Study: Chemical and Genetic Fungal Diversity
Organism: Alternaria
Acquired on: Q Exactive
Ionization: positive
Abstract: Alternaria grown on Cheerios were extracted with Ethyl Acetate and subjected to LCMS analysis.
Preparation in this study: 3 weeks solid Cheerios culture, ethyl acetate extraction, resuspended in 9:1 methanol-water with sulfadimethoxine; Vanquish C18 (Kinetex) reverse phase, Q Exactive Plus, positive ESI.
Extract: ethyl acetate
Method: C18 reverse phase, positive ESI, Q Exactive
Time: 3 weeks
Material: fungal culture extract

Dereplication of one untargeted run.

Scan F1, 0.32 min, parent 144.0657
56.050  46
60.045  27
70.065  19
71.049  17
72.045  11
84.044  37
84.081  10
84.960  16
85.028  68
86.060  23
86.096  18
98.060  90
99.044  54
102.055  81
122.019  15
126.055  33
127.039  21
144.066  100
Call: Fragments: 102.055 C4H8NO2+, 99.044 C5H7O2+, 98.060 C5H8NO+, 85.028 C4H5O2+, 84.044 C4H6NO+, 56.050 C3H6N+. Ion formula C6H10NO3+; adduct and structure open. Possibly formed in the source. Confidence 0.99.

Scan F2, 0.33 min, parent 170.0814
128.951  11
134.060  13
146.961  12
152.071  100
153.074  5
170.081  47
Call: Main product ions: 152.071 C8H10NO2+, 134.060 C8H8NO+. Ion C8H12NO3+, likely [M+H]+ of C8H11NO3; structure open. Confidence 0.86.
Ranked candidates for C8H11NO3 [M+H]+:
- Norepinephrine, NCC(O)c1ccc(O)c(O)c1 (0.35)
- pyridoxine, Cc1ncc(CO)c(CO)c1O (0.05)
- something else (0.60)

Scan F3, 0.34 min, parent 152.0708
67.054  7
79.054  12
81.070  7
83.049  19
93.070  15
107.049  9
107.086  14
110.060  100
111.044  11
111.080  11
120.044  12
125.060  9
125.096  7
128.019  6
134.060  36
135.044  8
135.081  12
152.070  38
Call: Assigned ions: 134.060 C8H8NO+, 110.060 C6H8NO+, 93.070 C7H9+, 83.049 C5H7O+. Ion formula C8H10NO2+; adduct and structure open. Confidence 1.00.

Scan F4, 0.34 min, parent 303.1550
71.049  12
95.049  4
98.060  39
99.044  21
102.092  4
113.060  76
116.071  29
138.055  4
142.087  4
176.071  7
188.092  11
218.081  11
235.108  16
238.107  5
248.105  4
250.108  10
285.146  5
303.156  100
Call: Assigned ions: 113.060 C6H9O2+, 98.060 C5H8NO+. Ion formula C13H23N2O6+; adduct and structure open. Confidence 0.97.

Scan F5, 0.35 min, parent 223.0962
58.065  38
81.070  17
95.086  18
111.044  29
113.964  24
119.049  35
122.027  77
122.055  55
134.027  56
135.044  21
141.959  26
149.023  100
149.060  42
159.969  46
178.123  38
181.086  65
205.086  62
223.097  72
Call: Fragment formulas: 205.086 C12H13O3+, 181.086 C10H13O3+, 149.060 C9H9O2+, 149.023 C8H5O3+, 119.049 C8H7O+, 111.044 C6H7O2+. Ion C12H15O4+, likely [M+H]+ of C12H14O4; structure open. Confidence 0.93.

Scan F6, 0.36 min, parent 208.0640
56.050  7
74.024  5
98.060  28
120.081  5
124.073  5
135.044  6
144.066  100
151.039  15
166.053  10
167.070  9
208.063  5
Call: Main product ions: 166.053 C5H12NO3S+, 144.066 C6H10NO3+, 98.060 C5H8NO+, 74.024 C2H4NO2+, 56.050 C3H6N+. Ion C7H14NO4S+, likely [M+H]+ of C7H13NO4S; structure open. Likely class: Carboxylic acids and derivatives. Confidence 0.97.
Ranked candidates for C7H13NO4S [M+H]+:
- N-Acetylmethionine sulfoxide, CC(=O)NC(CCS(C)=O)C(=O)O (0.46)
- something else (0.54)

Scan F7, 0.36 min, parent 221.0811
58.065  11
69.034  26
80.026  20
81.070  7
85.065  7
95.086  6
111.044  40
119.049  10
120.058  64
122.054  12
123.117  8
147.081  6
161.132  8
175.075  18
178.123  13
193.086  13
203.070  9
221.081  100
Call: Assigned ions: 203.070 C12H11O3+, 193.086 C11H13O3+, 175.075 C11H11O2+, 119.049 C8H7O+, 111.044 C6H7O2+, 69.034 C4H5O+. Ion formula C12H13O4+; adduct and structure open. Confidence 0.99.

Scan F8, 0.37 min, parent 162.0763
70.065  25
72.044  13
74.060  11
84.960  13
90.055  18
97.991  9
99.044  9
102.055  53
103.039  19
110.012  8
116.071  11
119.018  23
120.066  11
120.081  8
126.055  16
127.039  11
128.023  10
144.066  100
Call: Assigned ions: 144.066 C6H10NO3+, 102.055 C4H8NO2+, 70.065 C4H8N+. Ion C6H12NO4+, likely [M+H]+ of C6H11NO4; structure open. Confidence 0.89.
